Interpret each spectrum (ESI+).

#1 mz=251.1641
strong (>30%): 145.1014 [C11H13+ (loss of C4H10O3)] 149.0963 [C10H13O+ (loss of C5H10O2)] 151.1119 [C10H15O+ (loss of C5H8O2)] 163.1119 [C11H15O+ (loss of C4H8O2)] 173.0965 [C12H13O+ (loss of C3H10O2)] 173.1328 [C13H17+ (loss of C2H6O3)] 177.0915 [C11H13O2+ (loss of C4H10O)] 191.1069 [C12H15O2+ (loss of C3H8O)] 191.1434 [C13H19O+ (loss of C2H4O2)] 205.1588 [C14H21O+ (loss of CH2O2)] 215.1435 [C15H19O+ (loss of 2 H2O)] 233.1539 [C15H21O2+ (loss of H2O)] 251.1649 [C15H23O3+ (precursor)]
medium (5-30%): 95.0861 [C7H11+ (loss of C8H12O3)] 105.0704 [C8H9+ (loss of C7H14O3)] 107.0860 [C8H11+ (loss of C7H12O3)] 119.0859 [C9H11+ (loss of C6H12O3)] 121.1016 [C9H13+ (loss of C6H10O3)] 123.0808 [C8H11O+ (loss of C7H12O2)] 131.0858 [C10H11+ (loss of C5H12O3)] 133.1015 [C10H13+ (loss of C5H10O3)] 147.1170 [C11H15+ (loss of C4H8O3)] 159.1170 [C12H15+ (loss of C3H8O3)] 187.1482 [C14H19+ (loss of CH2O2 + H2O)] 191.0704 205.1225 [C13H17O2+ (loss of C2H6O)] 219.1018 233.1187
The ion is C15H23O3+. It comes off at 4.5 min.

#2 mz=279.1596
strong (>30%): 119.0858 [C9H11+ (loss of C7H12O4)] 145.1012 [C11H13+ (loss of C5H10O4)] 159.0807 [C11H11O+ (loss of C5H12O3)] 159.1167 [C12H15+ (loss of C4H8O4)] 161.0962 [C11H13O+ (loss of C5H10O3)] 163.0755 [C10H11O2+ (loss of C6H12O2)] 173.0964 [C12H13O+ (loss of C4H10O3)] 173.1327 [C13H17+ (loss of C3H6O4)] 177.0912 [C11H13O2+ (loss of C5H10O2)] 187.0760 187.1122 [C13H15O+ (loss of C3H8O3)] 187.1482 [C14H19+ (loss of C2H4O4)] 191.1067 [C12H15O2+ (loss of C4H8O2)] 201.0913 [C13H13O2+ (loss of C3H10O2)] 201.1279 [C14H17O+ (loss of C2H6O3)] 205.0862 [C12H13O3+ (loss of C4H10O)] 205.1221 [C13H17O2+ (loss of C3H6O2)] 215.1426 [C15H19O+ (loss of CH2O2 + H2O)] 219.0671 219.1019 [C13H15O3+ (loss of C3H8O)] 219.1376 [C14H19O2+ (loss of C2H4O2)] 233.1176 [C14H17O3+ (loss of C2H6O)] 233.1538 [C15H21O2+ (loss of CH2O2)] 247.0959 247.1333 [C15H19O3+ (loss of CH4O)] 261.1128 261.1487 [C16H21O3+ (loss of H2O)] 279.1593 [C16H23O4+ (precursor)]
The ion is C16H23O4+. It comes off at 4.6 min.

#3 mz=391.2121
strong (>30%): 149.0235 [C8H5O3+] 391.2118 [C22H31O6+ (precursor)]
medium (5-30%): 93.0702 [C7H9+] 95.0862 [C7H11+] 105.0705 [C8H9+] 107.0859 [C8H11+] 109.1018 [C8H13+] 119.0858 [C9H11+] 133.1014 [C10H13+] 135.0807 [C9H11O+] 137.0963 [C9H13O+] 145.1013 [C11H13+] 147.1171 [C11H15+] 157.1016 [C12H13+] 159.1170 [C12H15+] 161.0964 [C11H13O+] 173.0967 [C12H13O+] 175.1122 [C12H15O+] 185.0967 [C13H13O+] 189.0912 [C12H13O2+] 225.1275 [C16H17O+ (loss of C6H14O5)] 239.1071 313.1440 [C19H21O4+ (loss of C3H10O2)] 313.1807 [C20H25O3+ (loss of C2H6O3)] 327.1958 [C21H27O3+ (loss of CH2O2 + H2O)] 355.1908 [C22H27O4+ (loss of 2 H2O)] 373.1634 373.2017 [C22H29O5+ (loss of H2O)]
C22H31O6+; most likely C22H30O6 as [M+H]+. No structure assigned. It comes off at 4.6 min.

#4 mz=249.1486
strong (>30%): 133.1013 [C10H13+ (loss of C5H8O3)] 189.1274 [C13H17O+ (loss of C2H4O2)] 203.1433 [C14H19O+ (loss of CH2O2)] 231.1381 [C15H19O2+ (loss of H2O)] 249.1489 [C15H21O3+ (precursor)]
medium (5-30%): 105.0704 [C8H9+ (loss of C7H12O3)] 107.0860 [C8H11+ (loss of C7H10O3)] 119.0858 [C9H11+ (loss of C6H10O3)] 143.0857 [C11H11+ (loss of C4H10O3)] 145.1012 [C11H13+ (loss of C4H8O3)] 147.0805 [C10H11O+ (loss of C5H10O2)] 147.1170 [C11H15+ (loss of C4H6O3)] 157.1015 [C12H13+ (loss of C3H8O3)] 161.0962 [C11H13O+ (loss of C4H8O2)] 161.1325 [C12H17+ (loss of C3H4O3)] 171.1170 [C13H15+ (loss of C2H6O3)] 175.0755 [C11H11O2+ (loss of C4H10O)] 175.1120 [C12H15O+ (loss of C3H6O2)] 175.1483 [C13H19+ (loss of C2H2O3)] 179.1068 [C11H15O2+ (loss of C4H6O)] 185.1326 [C14H17+ (loss of CH2O2 + H2O)] 189.0912 [C12H13O2+ (loss of C3H8O)] 203.1072 [C13H15O2+ (loss of C2H6O)] 213.1278 [C15H17O+ (loss of 2 H2O)] 217.0861 217.1225 [C14H17O2+ (loss of CH4O)] 221.1534 [C14H21O2+ (loss of CO)] 231.1031
The ion is C15H21O3+. Class: Prenol lipids. It comes off at 4.6 min.

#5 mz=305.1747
strong (>30%): 163.0755 [C10H11O2+ (loss of C8H14O2)] 205.1226 [C13H17O2+ (loss of C5H8O2)] 245.1169 [C15H17O3+ (loss of C3H8O)] 245.1536 [C16H21O2+ (loss of C2H4O2)] 287.1656 [C18H23O3+ (loss of H2O)] 305.1758 [C18H25O4+ (precursor)]
medium (5-30%): 107.0859 [C8H11+ (loss of C10H14O4)] 119.0859 [C9H11+ (loss of C9H14O4)] 135.0806 [C9H11O+ (loss of C9H14O3)] 157.1014 [C12H13+ (loss of C6H12O4)] 159.1172 [C12H15+ (loss of C6H10O4)] 161.0963 [C11H13O+ (loss of C7H12O3)] 171.1169 [C13H15+ (loss of C5H10O4)] 177.1281 [C12H17O+ (loss of C6H8O3)] 185.0965 [C13H13O+ (loss of C5H12O3)] 187.1119 [C13H15O+ (loss of C5H10O3)] 199.1125 [C14H15O+ (loss of C4H10O3)] 201.1280 [C14H17O+ (loss of C4H8O3)] 203.1063 [C13H15O2+ (loss of C5H10O2)] 221.1175 [C13H17O3+ (loss of C5H8O)] 227.1068 [C15H15O2+ (loss of C3H10O2)] 227.1431 [C16H19O+ (loss of C2H6O3)] 231.1020 [C14H15O3+ (loss of C4H10O)] 241.1592 [C17H21O+ (loss of CH2O2 + H2O)] 245.0805 259.1695 [C17H23O2+ (loss of CH2O2)] 273.1472 287.1291
The ion is C18H25O4+. It comes off at 4.6 min.

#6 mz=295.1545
strong (>30%): 95.0861 [C7H11+] 105.0703 [C8H9+ (loss of C8H14O5)] 107.0860 [C8H11+ (loss of C8H12O5)] 119.0859 [C9H11+ (loss of C7H12O5)] 123.0808 [C8H11O+ (loss of C8H12O4)] 133.1013 [C10H13+ (loss of C6H10O5)] 145.1014 [C11H13+ (loss of C5H10O5)] 147.0806 [C10H11O+ (loss of C6H12O4)] 157.1014 [C12H13+ (loss of C4H10O5)] 161.0963 [C11H13O+ (loss of C5H10O4)] 171.1170 [C13H15+ (loss of C3H8O5)] 175.0757 [C11H11O2+ (loss of C5H12O3)] 175.1121 [C12H15O+ (loss of C4H8O4)] 189.0913 [C12H13O2+ (loss of C4H10O3)] 189.1274 [C13H17O+ (loss of C3H6O4)] 193.0863 [C11H13O3+ (loss of C5H10O2)] 203.1068 [C13H15O2+ (loss of C3H8O3)] 217.1227 [C14H17O2+ (loss of C2H6O3)] 221.1164 231.1381 [C15H19O2+ (loss of CH2O2 + H2O)] 235.0971 [C13H15O4+ (loss of C3H8O)] 235.1325 [C14H19O3+ (loss of C2H4O2)] 245.1181 [C15H17O3+ (loss of CH6O2)] 249.1481 [C15H21O3+ (loss of CH2O2)] 259.1331 [C16H19O3+ (loss of 2 H2O)] 263.1283 [C15H19O4+ (loss of CH4O)] 277.1446 [C16H21O4+ (loss of H2O)] 295.1548 [C16H23O5+ (precursor)]
The ion is C16H23O5+. It comes off at 4.6 min.

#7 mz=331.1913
strong (>30%): 313.1441 313.1816 [C20H25O3+ (loss of H2O)] 331.1917 [C20H27O4+ (precursor)]
medium (5-30%): 81.0706 [C6H9+] 93.0706 [C7H9+] 95.0860 [C7H11+] 107.0861 [C8H11+] 119.0857 [C9H11+] 121.1016 [C9H13+] 133.1012 [C10H13+ (loss of C10H14O4)] 135.0808 [C9H11O+ (loss of C11H16O3)] 161.0966 [C11H13O+ (loss of C9H14O3)] 173.0968 [C12H13O+ (loss of C8H14O3)] 187.1112 189.0911 [C12H13O2+ (loss of C8H14O2)] 203.1073 [C13H15O2+ (loss of C7H12O2)] 211.1122 [C15H15O+ (loss of C5H12O3)] 225.1276 [C16H17O+ (loss of C4H10O3)] 253.1231 [C17H17O2+ (loss of C3H10O2)] 264.1320 267.1754 [C19H23O+ (loss of CH2O2 + H2O)] 271.1046 271.1349 [C17H19O3+ (loss of C3H8O)] 271.1664 285.1498 [C18H21O3+ (loss of C2H6O)] 285.1861 [C19H25O2+ (loss of CH2O2)] 295.1701 [C20H23O2+ (loss of 2 H2O)] 299.1304
The ion is C20H27O4+. It comes off at 4.6 min.

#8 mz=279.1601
strong (>30%): 93.0704 [C7H9+ (loss of C9H14O4)] 107.0860 [C8H11+ (loss of C8H12O4)] 109.1017 [C8H13+ (loss of C8H10O4)] 119.0860 [C9H11+ (loss of C7H12O4)] 123.0809 [C8H11O+ (loss of C8H12O3)] 131.0861 [C10H11+ (loss of C6H12O4)] 133.1013 [C10H13+ (loss of C6H10O4)] 145.1013 [C11H13+ (loss of C5H10O4)] 159.0807 [C11H11O+ (loss of C5H12O3)] 159.1169 [C12H15+ (loss of C4H8O4)] 173.0960 [C12H13O+ (loss of C4H10O3)] 173.1328 [C13H17+ (loss of C3H6O4)] 177.0912 [C11H13O2+ (loss of C5H10O2)] 187.1126 [C13H15O+ (loss of C3H8O3)] 191.1067 [C12H15O2+ (loss of C4H8O2)] 201.0911 [C13H13O2+ (loss of C3H10O2)] 201.1274 [C14H17O+ (loss of C2H6O3)] 205.0864 [C12H13O3+ (loss of C4H10O)] 205.1228 [C13H17O2+ (loss of C3H6O2)] 215.1434 [C15H19O+ (loss of CH2O2 + H2O)] 219.1024 [C13H15O3+ (loss of C3H8O)] 219.1382 [C14H19O2+ (loss of C2H4O2)] 229.1222 [C15H17O2+ (loss of CH6O2)] 233.1540 [C15H21O2+ (loss of CH2O2)] 247.0964 247.1333 [C15H19O3+ (loss of CH4O)] 261.1492 [C16H21O3+ (loss of H2O)] 279.1594 [C16H23O4+ (precursor)]
The ion is C16H23O4+. It comes off at 4.7 min.

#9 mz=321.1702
strong (>30%): 145.1013 [C11H13+ (loss of C7H12O5)] 159.1171 [C12H15+ (loss of C6H10O5)] 201.1274 [C14H17O+ (loss of C4H8O4)] 229.1225 [C15H17O2+ (loss of C3H8O3)] 243.1383 [C16H19O2+ (loss of C2H6O3)] 261.1485 [C16H21O3+ (loss of C2H4O2)] 289.1440 [C17H21O4+ (loss of CH4O)] 303.1603 [C18H23O4+ (loss of H2O)] 303.1963 321.1695 [C18H25O5+ (precursor)]
medium (5-30%): 95.0859 [C7H11+] 105.0705 [C8H9+] 107.0860 [C8H11+] 119.0860 [C9H11+] 133.1013 [C10H13+ (loss of C8H12O5)] 135.0808 [C9H11O+ (loss of C9H14O4)] 157.1012 [C12H13+ (loss of C6H12O5)] 173.0964 [C12H13O+ (loss of C6H12O4)] 175.1117 [C12H15O+ (loss of C6H10O4)] 187.1120 [C13H15O+ (loss of C5H10O4)] 205.0862 [C12H13O3+ (loss of C6H12O2)] 215.1425 [C15H19O+ (loss of C3H6O4)] 247.1322 [C15H19O3+ (loss of C3H6O2)] 257.1548 [C17H21O2+ (loss of CH2O2 + H2O)] 271.1336 [C17H19O3+ (loss of CH6O2)] 275.1651 [C17H23O3+ (loss of CH2O2)] 285.1828 289.1079
The ion is C18H25O5+. It comes off at 4.7 min.

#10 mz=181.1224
strong (>30%): 181.1225 [C11H17O2+ (precursor)]
medium (5-30%): 93.0705 [C7H9+ (loss of C4H8O2)] 95.0862 [C7H11+ (loss of C4H6O2)] 107.0861 [C8H11+ (loss of C3H6O2)] 111.0446 [C6H7O2+ (loss of C5H10)] 116.9723 121.0653 [C8H9O+ (loss of C3H8O)] 121.1015 [C9H13+ (loss of C2H4O2)] 123.0808 [C8H11O+ (loss of C3H6O)] 125.0601 [C7H9O2+ (loss of C4H8)] 135.0807 135.1171 [C10H15+ (loss of CH2O2)] 139.0755 [C8H11O2+ (loss of C3H6)] 145.1015 [C11H13+ (loss of 2 H2O)] 163.1119 [C11H15O+ (loss of H2O)]
weak (<5%): 79.0550 [C6H7+ (loss of C5H10O2)] 81.0705 [C6H9+ (loss of C5H8O2)] 83.0498 91.0548 [C7H7+ (loss of C4H10O2)] 95.0497 109.0652 111.0809 119.0858 [C9H11+ (loss of C2H6O2)] 139.9881 149.0596 149.0965 153.0914 153.1273 [C10H17O+ (loss of CO)]
Formula C11H16O2, ion [M+H]+. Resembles Dihydroactinidiolide (CC1(C)CCCC2(C)OC(=O)C=C12) but not peak for peak; possibly an isomer. Class: Organoheterocyclic compounds > Benzofurans. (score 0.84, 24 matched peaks). It comes off at 4.7 min.

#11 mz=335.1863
strong (>30%): 93.0704 [C7H9+] 95.0861 [C7H11+] 107.0861 [C8H11+] 109.1018 [C8H13+] 119.0862 [C9H11+] 121.1015 [C9H13+] 133.1015 [C10H13+] 145.1014 [C11H13+ (loss of C8H14O5)] 157.1014 [C12H13+ (loss of C7H14O5)] 159.1170 [C12H15+ (loss of C7H12O5)] 161.0959 [C11H13O+ (loss of C8H14O4)] 173.0966 [C12H13O+ (loss of C7H14O4)] 197.1323 [C15H17+ (loss of C4H10O5)] 215.1077 [C14H15O2+ (loss of C5H12O3)] 215.1435 [C15H19O+ (loss of C4H8O4)] 229.1231 [C15H17O2+ (loss of C4H10O3)] 229.1587 [C16H21O+ (loss of C3H6O4)] 243.1390 [C16H19O2+ (loss of C3H8O3)] 257.1542 [C17H21O2+ (loss of C2H6O3)] 271.1696 [C18H23O2+ (loss of CH2O2 + H2O)] 275.1303 [C16H19O4+ (loss of C3H8O)] 275.1597 285.1494 [C18H21O3+ (loss of CH6O2)] 299.2013 303.1599 [C18H23O4+ (loss of CH4O)] 317.1753 [C19H25O4+ (loss of H2O)] 317.2115 335.1845 [C19H27O5+ (precursor)]
The ion is C19H27O5+. It comes off at 4.7 min.

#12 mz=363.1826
strong (>30%): 81.0704 [C6H9+] 95.0859 [C7H11+] 107.0860 [C8H11+] 109.1016 [C8H13+] 119.0862 [C9H11+] 121.1013 [C9H13+] 123.0808 [C8H11O+] 133.1015 [C10H13+] 135.0805 [C9H11O+] 145.1014 [C11H13+] 157.1012 [C12H13+] 159.1172 [C12H15+] 161.0963 [C11H13O+] 271.1339 [C17H19O3+ (loss of C3H8O3)] 285.1491 [C18H21O3+ (loss of C2H6O3)] 303.1599 [C18H23O4+ (loss of C2H4O2)] 331.1549 [C19H23O5+ (loss of CH4O)] 345.1694 [C20H25O5+ (loss of H2O)] 345.2070 363.1792 [C20H27O6+ (precursor)]
medium (5-30%): 105.0704 [C8H9+] 131.0860 [C10H11+] 243.1381 [C16H19O2+ (loss of C4H8O4)] 267.1380 [C18H19O2+ (loss of C2H8O4)] 299.2011 313.1440 [C19H21O4+ (loss of CH6O2)] 317.1750 [C19H25O4+ (loss of CH2O2)] 327.1963
The ion is C20H27O6+. It comes off at 4.7 min.

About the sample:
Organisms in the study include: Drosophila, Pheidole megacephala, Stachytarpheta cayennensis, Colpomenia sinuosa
Instrument: Q Exactive
Method: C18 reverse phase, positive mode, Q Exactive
Extract: methanol (100%)
Latitude and longitude as deposited: 21.64 N, 158.06 W
Material: seawater dissolved organic matter
Data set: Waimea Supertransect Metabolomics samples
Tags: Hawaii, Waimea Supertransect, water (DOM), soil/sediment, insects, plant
